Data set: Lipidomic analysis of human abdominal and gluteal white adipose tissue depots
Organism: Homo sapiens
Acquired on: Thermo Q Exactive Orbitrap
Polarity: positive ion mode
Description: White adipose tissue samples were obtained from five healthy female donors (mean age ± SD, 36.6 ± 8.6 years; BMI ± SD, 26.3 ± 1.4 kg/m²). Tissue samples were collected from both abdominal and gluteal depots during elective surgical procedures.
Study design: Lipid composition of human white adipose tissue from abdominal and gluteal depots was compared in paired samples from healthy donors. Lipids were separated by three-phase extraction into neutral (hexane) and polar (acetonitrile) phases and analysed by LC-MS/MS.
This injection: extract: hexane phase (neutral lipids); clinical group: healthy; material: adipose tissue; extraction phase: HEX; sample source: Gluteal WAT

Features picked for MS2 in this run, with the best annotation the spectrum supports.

{"Id": "F1", "PrecMz": 858.7549, "RtSeconds": 1175, "Energy": 27.5, "ChargeState": "1+", "mz": [95.0861, 81.0706, 109.1017, 83.0862, 67.0550, 121.1016, 537.4887, 71.0863, 69.0707, 135.1171], "rel": [100, 87, 57, 47, 46, 46, 42, 40, 39, 35], "ion": ["C7H11+", "C6H9+", "C8H13+", "C6H11+", "C5H7+", "", "C34H65O4+", "C5H11+", "C5H9+", ""]}
-> triacylglycerol; TG 51:4; C54H96O6; [M+NH4]+.

{"Id": "F2", "PrecMz": 547.4731, "RtSeconds": 1175, "Energy": 27.5, "ChargeState": "1+", "mz": [95.0861, 81.0705, 109.1016, 67.0550, 83.0862, 69.0706, 121.1015, 97.1017, 547.4728, 135.1170], "rel": [100, 87, 63, 58, 58, 56, 49, 44, 39, 38], "ion": ["C7H11+", "C6H9+", "C8H13+", "C5H7+", "C6H11+", "C5H9+", "", "C7H13+", "precursor", ""]}
-> Ion formula C35H63O4+; adduct and structure open. Estimated probability 0.99.

{"Id": "F3", "PrecMz": 834.7574, "RtSeconds": 1176, "Energy": 27.5, "ChargeState": "1+", "mz": [536.4766, 564.5078, 95.0861, 81.0706, 576.5077, 83.0862, 97.1017, 109.1017, 535.4731, 69.0707], "rel": [100, 97, 89, 76, 67, 64, 59, 57, 54, 51], "ion": ["", "", "C7H11+", "C6H9+", "", "C6H11+", "C7H13+", "C8H13+", "C34H63O4+", "C5H9+"]}
-> [M+NH4]+ of TG 49:2, C52H96O6 (rule-based lipid annotation).

{"Id": "F4", "PrecMz": 829.7279, "RtSeconds": 1176, "Energy": 27.5, "ChargeState": "1+", "mz": [95.0861, 81.0706, 109.1017, 71.0863, 83.0862, 67.0550, 69.0707, 97.1017, 123.1172, 85.1018], "rel": [100, 80, 59, 47, 47, 44, 40, 38, 35, 34], "ion": ["C7H11+", "C6H9+", "C8H13+", "C5H11+", "C6H11+", "C5H7+", "C5H9+", "C7H13+", "", "C6H13+"]}
-> Best ion formula, uncertain: C53H97O6+.

{"Id": "F5", "PrecMz": 884.7717, "RtSeconds": 1177, "Energy": 27.5, "ChargeState": "1+", "mz": [95.0861, 81.0706, 109.1017, 67.0550, 83.0862, 121.1016, 135.1171, 97.1017, 69.0706, 563.5041], "rel": [100, 92, 61, 53, 48, 45, 38, 37, 37, 35], "ion": ["C7H11+", "C6H9+", "C8H13+", "C5H7+", "C6H11+", "", "", "C7H13+", "C5H9+", "C36H67O4+"]}
-> Lipid: TG 53:5 (C56H98O6, [M+NH4]+). Only the total of carbons and double bonds is known.

{"Id": "F6", "PrecMz": 910.7879, "RtSeconds": 1177, "Energy": 27.5, "ChargeState": "1+", "mz": [95.0861, 81.0706, 589.5199, 67.0551, 121.1015, 109.1016, 83.0862, 69.0707, 135.1171, 203.1797], "rel": [100, 92, 84, 60, 58, 55, 48, 45, 44, 42], "ion": ["C7H11+", "C6H9+", "C38H69O4+", "C5H7+", "", "C8H13+", "C6H11+", "C5H9+", "", "C15H23+"]}
-> triacylglycerol; TG 55:6; C58H100O6; [M+NH4]+. Only the total of carbons and double bonds is known.

{"Id": "F7", "PrecMz": 832.7444, "RtSeconds": 1177, "Energy": 27.5, "ChargeState": "1+", "mz": [95.0861, 81.0706, 109.1017, 83.0862, 71.0863, 537.4888, 121.1016, 559.4731, 67.0550, 123.1172], "rel": [100, 89, 61, 51, 47, 46, 46, 41, 41, 40], "ion": ["C7H11+", "C6H9+", "C8H13+", "C6H11+", "C5H11+", "C34H65O4+", "", "C36H63O4+", "C5H7+", ""]}
-> Ion C52H98NO6+, likely [M+NH4]+ of C52H94O6; structure open. Estimated probability 0.99.

{"Id": "F8", "PrecMz": 792.7077, "RtSeconds": 1178, "Energy": 27.5, "ChargeState": "1+", "mz": [95.0862, 109.1016, 81.0706, 521.4568, 519.4424, 83.0862, 66.0332, 67.0550, 97.1018, 57.0707], "rel": [100, 72, 56, 55, 51, 51, 43, 42, 42, 41], "ion": ["C7H11+", "C8H13+", "C6H9+", "", "C33H59O4+", "C6H11+", "C4H4N+", "C5H7+", "C7H13+", "C4H9+"]}
-> [M+NH4]+ of TG 46:2, C49H90O6 (rule-based lipid annotation).

{"Id": "F9", "PrecMz": 361.2219, "RtSeconds": 1178, "Energy": 27.5, "ChargeState": "1+", "mz": [129.0186, 185.0812, 245.1387, 157.0135, 57.0708, 189.0761], "rel": [100, 46, 8, 8, 5, 4], "ion": ["C5H5O4+", "C9H13O4+", "", "C6H5O5+", "C4H9+ (piece *CCCC)", ""]}
-> [M+H]+, C18H32O7, CCCCOC(=O)CC(O)(CC(=O)OCCCC)C(=O)OCCCC, Tributyl citrate [level 2]

{"Id": "F10", "PrecMz": 304.3001, "RtSeconds": 1179, "Energy": 27.5, "ChargeState": "1+", "mz": [304.3002, 91.0548, 212.2375, 182.1179, 58.0660, 96.9636], "rel": [100, 25, 23, 13, 7, 2], "ion": ["precursor", "C7H7+", "C14H30N+ (C7H8 lost)", "", "C3H8N+", ""]}
-> Benzododecinium, CCCCCCCCCCCC[N+](C)(C)Cc1ccccc1 or a close isomer (C21H38N, [M]+). Estimated probability 0.98.
Possible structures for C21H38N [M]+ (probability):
Benzododecinium, CCCCCCCCCCCC[N+](C)(C)Cc1ccccc1: 98%
other: 2%

{"Id": "F11", "PrecMz": 820.7403, "RtSeconds": 1179, "Energy": 27.5, "ChargeState": "1+", "mz": [547.4730, 95.0861, 523.4730, 81.0706, 575.5042, 109.1016, 521.4573, 71.0863, 83.0862, 57.0707], "rel": [100, 88, 65, 65, 60, 59, 54, 52, 48, 47], "ion": ["C35H63O4+", "C7H11+", "C33H63O4+", "C6H9+", "C37H67O4+", "C8H13+", "C33H61O4+", "C5H11+", "C6H11+", "C4H9+"]}
-> Level 3: TG 48:2 | C51H94O6 | [M+NH4]+. Sum composition; the individual chains are not resolved.

{"Id": "F12", "PrecMz": 924.8006, "RtSeconds": 1179, "Energy": 27.5, "ChargeState": "1+", "mz": [95.0861, 81.0705, 627.5353, 67.0550, 601.5197, 109.1016, 121.1015, 625.5197, 135.1171, 93.0704], "rel": [100, 97, 62, 61, 60, 57, 53, 45, 40, 40], "ion": ["C7H11+", "C6H9+", "", "C5H7+", "", "C8H13+", "", "", "", "C7H9+"]}
-> Level 3: TG 56:6 | C59H102O6 | [M+NH4]+.

{"Id": "F13", "PrecMz": 521.4572, "RtSeconds": 1180, "Energy": 27.5, "ChargeState": "1+", "mz": [95.0861, 57.0708, 81.0705, 109.1016, 71.0863, 83.0862, 69.0707, 521.4573, 85.1018, 97.1017], "rel": [100, 75, 74, 70, 68, 66, 54, 52, 48, 47], "ion": ["C7H11+", "C4H9+", "C6H9+", "C8H13+", "C5H11+", "C6H11+", "C5H9+", "precursor", "C6H13+", "C7H13+"]}
-> Ion C33H61O4+, likely [M+H-H2O]+ of C33H62O5; structure open. Estimated probability 0.93.

{"Id": "F14", "PrecMz": 251.1865, "RtSeconds": 1181, "Energy": 27.5, "ChargeState": "1+", "mz": [59.0500, 89.0604, 101.0966, 117.0914, 133.0863, 83.0862, 57.0707, 98.9847, 149.1172, 81.0706], "rel": [100, 44, 43, 16, 12, 11, 11, 11, 7, 7], "ion": ["C3H7O+", "C4H9O2+", "C6H13O+", "C6H13O2+", "C6H13O3+", "C6H11+", "C4H9+", "", "", "C6H9+"]}
-> Ion C12H27O5+, likely [M+H]+ of C12H26O5; structure open. Estimated probability 0.98.

{"Id": "F15", "PrecMz": 846.7557, "RtSeconds": 1182, "Energy": 27.5, "ChargeState": "1+", "mz": [95.0861, 81.0706, 549.4887, 573.4886, 575.5043, 109.1016, 83.0862, 67.0550, 121.1016, 123.1172], "rel": [100, 87, 86, 56, 55, 53, 51, 48, 39, 39], "ion": ["C7H11+", "C6H9+", "C35H65O4+", "C37H65O4+", "C37H67O4+", "C8H13+", "C6H11+", "C5H7+", "", ""]}
-> triacylglycerol; TG 50:3; C53H96O6; [M+NH4]+.

{"Id": "F16", "PrecMz": 898.7860, "RtSeconds": 1184, "Energy": 27.5, "ChargeState": "1+", "mz": [599.5043, 95.0861, 81.0706, 601.5198, 67.0551, 121.1015, 109.1016, 135.1171, 603.5355, 83.0862], "rel": [100, 77, 75, 71, 46, 46, 44, 39, 39, 39], "ion": ["C39H67O4+", "C7H11+", "C6H9+", "C39H69O4+", "C5H7+", "", "C8H13+", "", "C39H71O4+", "C6H11+"]}
-> triacylglycerol; TG 54:5; C57H100O6; [M+NH4]+. Only the total of carbons and double bonds is known.

{"Id": "F17", "PrecMz": 860.7713, "RtSeconds": 1185, "Energy": 27.5, "ChargeState": "1+", "mz": [561.4886, 95.0861, 81.0706, 563.5043, 109.1016, 83.0862, 69.0707, 97.1017, 67.0551, 589.5200], "rel": [100, 98, 90, 73, 61, 60, 55, 54, 51, 47], "ion": ["C36H65O4+", "C7H11+", "C6H9+", "C36H67O4+", "C8H13+", "C6H11+", "C5H9+", "C7H13+", "C5H7+", "C38H69O4+"]}
-> Lipid: TG 51:3 (C54H98O6, [M+NH4]+).

{"Id": "F18", "PrecMz": 834.7562, "RtSeconds": 1185, "Energy": 27.5, "ChargeState": "1+", "mz": [535.4731, 563.5043, 95.0861, 81.0706, 83.0862, 109.1017, 547.4730, 97.1017, 575.5043, 69.0707], "rel": [100, 84, 71, 59, 57, 48, 47, 47, 42, 40], "ion": ["C34H63O4+", "C36H67O4+", "C7H11+", "C6H9+", "C6H11+", "C8H13+", "C35H63O4+", "C7H13+", "C37H67O4+", "C5H9+"]}
-> Level 3: TG 49:2 | C52H96O6 | [M+NH4]+. Sum composition; the individual chains are not resolved.

{"Id": "F19", "PrecMz": 575.5038, "RtSeconds": 1185, "Energy": 27.5, "ChargeState": "1+", "mz": [95.0861, 81.0705, 67.0550, 109.1016, 71.0863, 57.0707, 83.0862, 85.1018, 575.5039, 69.0706], "rel": [100, 93, 58, 56, 51, 50, 46, 36, 35, 33], "ion": ["C7H11+", "C6H9+", "C5H7+", "C8H13+", "C5H11+", "C4H9+", "C6H11+", "C6H13+", "precursor", "C5H9+"]}
-> Ion formula C37H67O4+; adduct and structure open. Estimated probability 1.00.

{"Id": "F20", "PrecMz": 547.4734, "RtSeconds": 1186, "Energy": 27.5, "ChargeState": "1+", "mz": [95.0861, 81.0706, 109.1016, 67.0550, 57.0708, 71.0863, 69.0707, 83.0862, 547.4729, 123.1172], "rel": [100, 85, 60, 57, 52, 47, 41, 38, 35, 30], "ion": ["C7H11+", "C6H9+", "C8H13+", "C5H7+", "C4H9+", "C5H11+", "C5H9+", "C6H11+", "precursor", ""]}
-> Ion formula C35H63O4+; adduct and structure open. Estimated probability 0.99.

{"Id": "F21", "PrecMz": 858.7566, "RtSeconds": 1186, "Energy": 27.5, "ChargeState": "1+", "mz": [95.0861, 81.0706, 109.1016, 561.4886, 67.0551, 83.0862, 123.1172, 121.1016, 97.1017, 69.0707], "rel": [100, 91, 62, 56, 49, 47, 43, 41, 39, 33], "ion": ["C7H11+", "C6H9+", "C8H13+", "C36H65O4+", "C5H7+", "C6H11+", "", "", "C7H13+", "C5H9+"]}
-> triacylglycerol; TG 51:4; C54H96O6; [M+NH4]+.

{"Id": "F22", "PrecMz": 829.7305, "RtSeconds": 1186, "Energy": 27.5, "ChargeState": "1+", "mz": [95.0861, 81.0706, 109.1017, 83.0862, 71.0863, 67.0550, 97.1018, 85.1018, 123.1172, 69.0707], "rel": [100, 83, 62, 50, 49, 43, 40, 38, 37, 35], "ion": ["C7H11+", "C6H9+", "C8H13+", "C6H11+", "C5H11+", "C5H7+", "C7H13+", "C6H13+", "", "C5H9+"]}
-> Best ion formula, uncertain: C53H97O6+.

{"Id": "F23", "PrecMz": 903.7441, "RtSeconds": 1187, "Energy": 27.5, "ChargeState": "1+", "mz": [903.7430, 621.4863, 623.5018, 599.5043, 601.5197, 95.0861, 81.0706, 625.5175, 603.5360, 109.1017], "rel": [100, 24, 15, 13, 10, 10, 10, 6, 6, 6], "ion": ["precursor", "C39H66NaO4+", "C39H68NaO4+", "", "C37H70NaO4+", "C7H11+", "C6H9+", "C39H70NaO4+", "", "C8H13+"]}
-> Ion C57H100NaO6+, likely [M+Na]+ of C57H100O6; structure open. Likely class: Glycerolipids. Estimated probability 0.95.

{"Id": "F24", "PrecMz": 865.7233, "RtSeconds": 1188, "Energy": 27.5, "ChargeState": "1+", "mz": [865.7265, 583.4705, 561.4885, 95.0861, 81.0706, 611.5020, 597.4861, 589.5203, 585.4863, 83.0862], "rel": [100, 15, 11, 10, 9, 8, 8, 7, 7, 6], "ion": ["precursor", "C36H64NaO4+", "", "C7H11+", "C6H9+", "C38H68NaO4+", "C37H66NaO4+", "", "C36H66NaO4+", "C6H11+"]}
-> Ion C54H98NaO6+, likely [M+Na]+ of C54H98O6; structure open. Estimated probability 0.93.

{"Id": "F25", "PrecMz": 446.2758, "RtSeconds": 1189, "Energy": 27.5, "ChargeState": "1+", "mz": [129.0550, 147.0655, 211.1333, 229.1438, 201.1125, 83.0862, 111.0445, 183.1020, 283.1905, 101.0602], "rel": [100, 95, 66, 65, 61, 50, 47, 35, 24, 20], "ion": ["C6H9O3+", "C6H11O4+", "C12H19O3+", "C12H21O4+", "C10H17O4+", "C6H11+", "C6H7O2+", "C10H15O3+", "", "C5H9O2+"]}
-> Ion C22H40NO8+, likely [M+NH4]+ of C22H36O8; structure open. Estimated probability 0.92.
Possible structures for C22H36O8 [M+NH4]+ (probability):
O=C1CCCCC(=O)OCCCCOC(=O)CCCCC(=O)OCCCCCCO1 (in silico): 9%
CC1(C)COC(=O)CCCCC(=O)OCC(C)(C)COC(=O)CCCCC(=O)OC1: 4%
O=C1CCCCCCC(=O)OCCCCOC(=O)CCCCC(=O)OCCCCO1 (in silico): 3%
other: 84%

{"Id": "F26", "PrecMz": 820.7401, "RtSeconds": 1189, "Energy": 27.5, "ChargeState": "1+", "mz": [547.4733, 523.4733, 95.0862, 575.5045, 81.0706, 109.1017, 57.0708, 71.0863, 83.0863, 123.1172], "rel": [100, 99, 89, 70, 68, 60, 53, 52, 41, 36], "ion": ["C35H63O4+", "C33H63O4+", "C7H11+", "C37H67O4+", "C6H9+", "C8H13+", "C4H9+", "C5H11+", "C6H11+", ""]}
-> triacylglycerol; TG 48:2; C51H94O6; [M+NH4]+. Sum composition; the individual chains are not resolved.

{"Id": "F27", "PrecMz": 851.7109, "RtSeconds": 1190, "Energy": 27.5, "ChargeState": "1+", "mz": [851.7112, 595.4707, 549.4888, 571.4709, 95.0861, 597.4861, 81.0706, 573.4886, 575.5044, 569.4550], "rel": [100, 14, 12, 12, 10, 10, 10, 9, 8, 6], "ion": ["precursor", "C37H64NaO4+", "", "C35H64NaO4+", "C7H11+", "C37H66NaO4+", "C6H9+", "", "", "C35H62NaO4+"]}
-> Ion C53H96NaO6+, likely [M+Na]+ of C53H96O6; structure open. Likely class: Glycerolipids. Estimated probability 0.96.

{"Id": "F28", "PrecMz": 936.8075, "RtSeconds": 1191, "Energy": 27.5, "ChargeState": "1+", "mz": [81.0706, 95.0861, 67.0551, 109.1017, 121.1016, 83.0862, 589.5200, 135.1171, 97.1018, 131.0859], "rel": [100, 94, 62, 58, 57, 47, 45, 39, 38, 37], "ion": ["C6H9+", "C7H11+", "C5H7+", "C8H13+", "", "C6H11+", "C38H69O4+", "", "C7H13+", "C10H11+"]}
-> Ion formula C60H106NO6+; adduct and structure open. Estimated probability 1.00.

{"Id": "F29", "PrecMz": 521.4576, "RtSeconds": 1191, "Energy": 27.5, "ChargeState": "1+", "mz": [95.0861, 57.0708, 81.0706, 109.1017, 71.0863, 83.0863, 69.0707, 521.4575, 85.1019, 97.1018], "rel": [100, 76, 75, 69, 66, 65, 54, 51, 47, 47], "ion": ["C7H11+", "C4H9+", "C6H9+", "C8H13+", "C5H11+", "C6H11+", "C5H9+", "precursor", "C6H13+", "C7H13+"]}
-> Ion C33H61O4+, likely [M+H-H2O]+ of C33H62O5; structure open. Estimated probability 0.93.

{"Id": "F30", "PrecMz": 782.7266, "RtSeconds": 1191, "Energy": 27.5, "ChargeState": "1+", "mz": [537.4888, 509.4576, 95.0861, 523.4731, 71.0863, 57.0708, 109.1017, 81.0706, 83.0862, 85.1019], "rel": [100, 85, 65, 54, 50, 49, 47, 45, 34, 33], "ion": ["C34H65O4+", "C32H61O4+", "C7H11+", "C33H63O4+", "C5H11+", "C4H9+", "C8H13+", "C6H9+", "C6H11+", "C6H13+"]}
-> [M+NH4]+ of TG 45:0, C48H92O6 (rule-based lipid annotation).
